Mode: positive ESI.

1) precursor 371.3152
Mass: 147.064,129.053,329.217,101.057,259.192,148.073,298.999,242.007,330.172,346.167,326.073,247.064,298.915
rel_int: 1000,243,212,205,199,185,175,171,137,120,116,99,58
ann: C6H11O4+,C6H9O3+,-,-,C14H27O4+,-,-,-,-,-,-,-,-
Result: Composition C22H43O4+; not identified further. Confidence 0.96. Observed at 101 s.

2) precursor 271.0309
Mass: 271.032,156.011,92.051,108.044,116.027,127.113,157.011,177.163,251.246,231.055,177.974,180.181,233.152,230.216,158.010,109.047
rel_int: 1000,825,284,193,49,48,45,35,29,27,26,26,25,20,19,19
ann: C9H11N4O2S2+ (precursor),C6H6NO2S+ from *S(=O)(=O)c1ccc(N)cc1,-,C6H6NO+,C3H6N3S+,-,-,-,-,-,-,-,-,-,C6H8NS2+,-
Result: sulfamethizole, C9H10N4O2S2, [M+H]+, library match (level 2). SMILES Cc1nnc(NS(=O)(=O)c2ccc(N)cc2)s1. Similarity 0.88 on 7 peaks. Observed at 146 s.

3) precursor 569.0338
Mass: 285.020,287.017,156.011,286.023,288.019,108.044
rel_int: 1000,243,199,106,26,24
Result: Composition C20H19Cl2N8O4S2+; not identified further. Confidence 0.99. Observed at 165 s.

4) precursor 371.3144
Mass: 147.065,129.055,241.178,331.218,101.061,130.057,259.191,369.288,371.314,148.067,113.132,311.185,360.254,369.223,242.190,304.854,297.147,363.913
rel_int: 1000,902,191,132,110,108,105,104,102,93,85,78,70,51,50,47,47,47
ann: C6H11O4+,C6H9O3+,C14H25O3+,-,-,-,C14H27O4+,-,C22H43O4+ (precursor),-,C8H17+,-,-,-,-,-,-,-
Result: Composition C22H43O4+; not identified further. Confidence 0.99. Observed at 274 s.

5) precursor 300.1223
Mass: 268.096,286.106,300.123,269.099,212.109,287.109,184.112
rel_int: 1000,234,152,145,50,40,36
ann: C16H14NO3+,C16H16NO4+,C17H18NO4+ (precursor),-,-,-,-
Result: Ion C17H18NO4+, likely [M+H]+ of C17H17NO4; structure open. Confidence 1.00. Observed at 278 s.
Structure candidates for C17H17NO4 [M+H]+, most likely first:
  COC(=O)c1cc2cc3c4c(c2oc1=O)CCCN4CCC3 (in silico) 0.20
  other 0.80

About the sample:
MS platform: maXis
Preparation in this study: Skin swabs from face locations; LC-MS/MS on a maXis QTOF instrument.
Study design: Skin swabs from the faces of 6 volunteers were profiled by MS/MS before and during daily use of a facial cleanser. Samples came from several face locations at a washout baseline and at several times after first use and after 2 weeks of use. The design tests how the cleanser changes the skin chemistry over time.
Run details: run type: pooled QC
Dataset: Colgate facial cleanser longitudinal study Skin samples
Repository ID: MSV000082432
